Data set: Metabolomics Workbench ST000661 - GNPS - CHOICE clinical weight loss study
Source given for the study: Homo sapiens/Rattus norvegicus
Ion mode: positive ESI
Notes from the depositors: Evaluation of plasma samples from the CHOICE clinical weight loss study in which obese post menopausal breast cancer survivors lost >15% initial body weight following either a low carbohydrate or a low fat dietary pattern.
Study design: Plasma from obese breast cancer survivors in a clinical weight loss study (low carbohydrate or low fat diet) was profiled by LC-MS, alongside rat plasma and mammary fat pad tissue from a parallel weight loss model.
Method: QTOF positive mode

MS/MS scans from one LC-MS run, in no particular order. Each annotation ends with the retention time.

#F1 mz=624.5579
589.519:100[C38H69O4+] 339.289:62[C21H39O3+] 325.271:47 624.550:36[precursor] 607.532:14[C38H71O5+] 327.289:8[C20H39O3+] 542.304:7 337.271:6 589.580:4 251.234:4
C38H74NO5+; most likely C38H70O5 as [M+NH4]+. No structure assigned. Class: Glycerolipids. RT = 7.8 min

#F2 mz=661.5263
520.509:100[C34H66NO2+] 661.526:73[precursor] 502.496:48 264.270:14[C18H34N+] 643.514:12 520.545:8[C35H70NO+] 280.264:7[C18H34NO+] 184.073:7[C5H15NO4P+] 600.479:5 308.294:4 603.573:3 643.555:3 643.528:2 135.121:2
Composition C36H74N2O6P+; not identified further. Class: Organic phosphoric acids and derivatives. RT = 6.0 min

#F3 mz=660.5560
660.556:100[precursor] 643.530:98[C41H71O5+] 625.518:56[C41H69O4+] 337.280:31 643.556:20[C41H73NO4+•] 339.290:19[C21H39O3+] 363.296:14 271.236:10 361.278:9 329.270:9[C19H37O4+] 287.234:8 269.247:8[C17H33O2+] 135.114:7 175.149:6[C13H19+] 289.251:5 311.252:3 203.176:2
Composition C41H74NO5+; not identified further. Class: Glycerolipids. RT = 7.5 min

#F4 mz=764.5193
623.504:100[C41H67O4+] 184.073:30[C5H15NO4P+] 339.288:5[C21H39O3+] 337.276:3
Composition C43H75NO8P+; not identified further. Class: Glycerophospholipids. RT = 6.0 min

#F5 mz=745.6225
604.604:100[C40H78NO2+] 745.620:71[precursor] 727.603:27 586.585:27 236.238:7[C16H30N+] 264.272:5 184.072:3
C42H86N2O6P+; most likely C42H85N2O6P as [M+H]+. No structure assigned. Class: Organic phosphoric acids and derivatives. RT = 7.8 min

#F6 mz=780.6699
780.669:100[precursor] 264.269:14[C18H34N+] 721.479:6 600.607:5[C41H78NO+] 250.252:4 618.614:3 602.639:3 588.608:2[C40H78NO+] 184.076:2[C12H10NO+] 444.343:2 656.617:1[C40H82NO5+] 602.614:1 282.279:1[C18H36NO+] 252.266:1 600.643:1[C42H82N+] 597.466:1 600.630:1
C47H90NO7+; most likely C47H91NO8 as [M+H-H2O]+. No structure assigned. RT = 8.2 min

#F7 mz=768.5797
579.535:100[C37H71O4+] 627.524:78 184.074:25[C5H15NO4P+] 626.523:14 751.545:13[C40H80O10P+] 625.520:6 340.292:5
Composition C40H83NO10P+; not identified further. Class: Glycerophospholipids. RT = 6.4 min

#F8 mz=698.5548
698.558:100[precursor] 518.490:30 264.269:12[C18H34N+] 236.236:7 520.520:6 506.502:5 264.284:4 252.265:4 520.498:3 536.510:3 502.496:2[C34H64NO+]
Level 3: HexCer 34:2;O2 | C40H75NO8 | [M+H]+. RT = 6.0 min

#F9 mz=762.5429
184.074:100[C5H15NO4P+] 185.077:33 186.078:14 760.180:5 125.001:4
Lipid: PC O-36:7 (C44H76NO7P, [M+H]+). RT = 6.7 min

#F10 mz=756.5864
756.590:100[precursor] 337.273:39[C21H37O3+] 420.324:19[C22H47NO4P+] 615.567:8 184.073:3[C5H15NO4P+] 335.329:2 460.276:2 322.349:2[C22H44N+] 615.587:1 340.356:1 738.577:1 263.230:1 632.628:1
Composition C43H83NO7P+; not identified further. Class: Glycerophospholipids. RT = 7.9 min

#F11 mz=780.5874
780.583:100[precursor] 389.304:25[C25H41O3+] 639.571:11[C43H75O3+] 392.294:11 721.478:3 512.309:2 597.492:2 184.073:2[C5H15NO4P+] 307.299:1[C21H39O+] 363.290:1[C23H39O3+] 294.317:1 778.075:1 737.558:1 135.115:1 418.315:1 418.335:1 762.591:1
Precursor ion composition C45H83NO7P+; no structure assigned. RT = 7.6 min

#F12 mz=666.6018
631.564:100[C41H75O4+] 631.588:41[C41H77NO3+•] 367.325:31 339.290:22[C21H39O3+] 648.624:17 341.302:12 649.578:7[C41H77O5+] 263.257:6 264.264:4 59.059:3 648.645:2
Composition C41H80NO5+; not identified further. Class: Glycerolipids. RT = 8.5 min

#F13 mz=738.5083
597.488:100[C39H65O4+] 738.505:65[precursor] 313.272:13 313.285:4 186.076:3 549.475:3 522.515:3
Lipid: PE 36:5 (C41H72NO8P, [M+H]+). RT = 6.0 min

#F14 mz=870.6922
870.694:100[precursor] 184.073:13[C5H15NO4P+] 812.617:5[C46H87NO8P+] 794.690:3 854.708:2 794.712:2 854.673:1 59.078:1 851.704:1 792.637:1 185.078:1 614.627:1[C42H80NO+] 125.000:1[C2H6O4P+]
phosphatidylcholine; PC 42:2; C50H96NO8P; [M+H]+. RT = 8.3 min

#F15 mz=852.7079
834.773:100 762.507:63 651.529:50 835.657:46 817.680:40 801.629:37 579.506:21 555.440:20[C36H59O4+] 533.452:20 184.075:20 792.568:18 597.485:16 577.516:16 575.511:16 549.339:15 599.503:11[C39H67O4+] 548.544:10[C36H70NO2+] 339.288:8 835.712:6 793.609:6 792.541:6 553.413:5 505.418:5
Lipid: TG 51:7 (C54H90O6, [M+NH4]+). RT = 9.6 min

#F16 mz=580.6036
580.602:100[precursor] 562.591:53[C38H76NO+] 268.300:39[C18H38N+] 312.326:19[C20H42NO+] 286.312:9[C18H40NO+] 563.468:3 97.104:2 95.082:2 71.086:2 137.132:1
C38H78NO2+; most likely C38H77NO2 as [M+H]+. No structure assigned. RT = 8.5 min.
Structure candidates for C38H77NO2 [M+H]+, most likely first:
  0.29 N-[(2S,3R)-3-hydroxyoctadecan-2-yl]icosanamide, CCCCCCCCCCCCCCCCCCCC(=O)NC(C)C(O)CCCCCCCCCCCCCCC
  0.10 N-(1-hydroxyoctadecan-2-yl)icosanamide, CCCCCCCCCCCCCCCCCCCC(=O)NC(CO)CCCCCCCCCCCCCCCC
  0.61 not listed

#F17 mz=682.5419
264.269:100[C18H34N+] 682.546:80[precursor] 337.272:69 252.270:14[C17H34N+] 665.508:11 311.232:10 385.272:10 282.279:8[C18H36NO+] 647.500:7 622.308:6 293.236:4 245.230:4 227.173:4 119.087:3 131.083:2 163.151:2
The ion is best explained as C43H72NO5+. RT = 7.1 min

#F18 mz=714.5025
573.487:100[C37H65O4+] 714.504:42[precursor] 337.285:5 184.073:3
Lipid: PE 34:3 (C39H72NO8P, [M+H]+). Only the total of carbons and double bonds is known. RT = 5.9 min

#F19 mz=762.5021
621.492:100[C41H65O4+] 762.509:74[precursor] 704.576:28 703.580:16 184.075:9[C12H10NO+]
Composition C43H73NO8P+; not identified further. Class: Glycerophospholipids. RT = 5.8 min

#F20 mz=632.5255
597.487:100[C39H65O4+] 615.504:84 632.523:75[precursor] 337.276:73[C24H35N+•] 335.257:64[C21H35O3+] 261.222:9[C18H29O+] 243.212:8[C18H27+] 339.291:8[C21H39O3+] 263.244:5 119.086:5[C9H11+] 95.089:5 81.073:4 161.130:4 149.128:3 311.253:3 93.068:3 245.216:3 67.056:2
Composition C39H70NO5+; not identified further. Class: Glycerolipids. RT = 7.0 min

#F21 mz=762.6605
762.657:100[precursor] 547.472:22[C35H63O4+] 575.507:20[C37H67O4+] 465.392:18[C29H53O4+] 491.408:13[C31H55O4+] 489.390:10 463.380:8[C29H51O4+] 184.074:7[C9H12O4+•] 517.434:7 519.441:6[C33H59O4+] 521.456:4[C33H61O4+] 603.541:4 545.452:3 573.480:3 744.631:2[C47H84O6+•] 547.505:2 493.426:2[C31H57O4+] 467.413:2 179.008:2 549.470:2 549.497:2 467.399:1 432.279:1 702.580:1 601.536:1 579.523:1 183.173:1 181.156:1
Formula only (level 4): ion C47H88NO6+; adduct uncertain. RT = 9.3 min

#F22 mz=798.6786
798.688:100[precursor] 780.670:73[C47H90NO7+] 618.613:49[C45H78+•] 264.270:22[C18H34N+] 600.599:8 184.075:7[C12H10NO+] 588.610:6[C40H78NO+] 600.619:6 602.620:5 250.252:4[C17H32N+] 636.620:4 264.289:3 636.642:2 780.740:2 252.267:2 268.256:2
Best formula C47H91NO8 as [M+H]+; not identified further. RT = 8.2 min
